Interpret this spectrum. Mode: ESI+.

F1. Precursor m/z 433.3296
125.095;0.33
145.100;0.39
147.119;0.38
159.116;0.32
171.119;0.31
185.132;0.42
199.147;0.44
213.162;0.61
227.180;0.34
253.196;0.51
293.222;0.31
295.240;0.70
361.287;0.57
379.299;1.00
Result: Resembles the [M+H-H2O]+ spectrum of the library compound (CC(CCC(O)CCO)C1CCC2C3C(O)CC4CC(O)CCC4(C)C3CC(O)C12C, m/z 421.3312); the precursor differs by +C. 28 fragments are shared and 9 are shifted. Ion formula C27H45O4+. The formula is firmer than the structure. RT = 364 s.
Assigned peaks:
  145.100 = C11H13+
  159.116 = C12H15+
  185.132 = C14H17+
  199.147 = C15H19+
  213.162 = C16H21+
  227.180 = C17H23+
  361.287 = C27H37+ loss of H8O4
  379.299 = C27H39O+ loss of 3 H2O

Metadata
Source given for the study: animalia
MS platform: maXis
Preparation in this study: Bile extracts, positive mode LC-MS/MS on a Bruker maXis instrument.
Method: positive mode LC-MS/MS, maXis
Material: bile
Title: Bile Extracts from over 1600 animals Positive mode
Keywords: Bile Acids, Animals, Bile Salts
MassIVE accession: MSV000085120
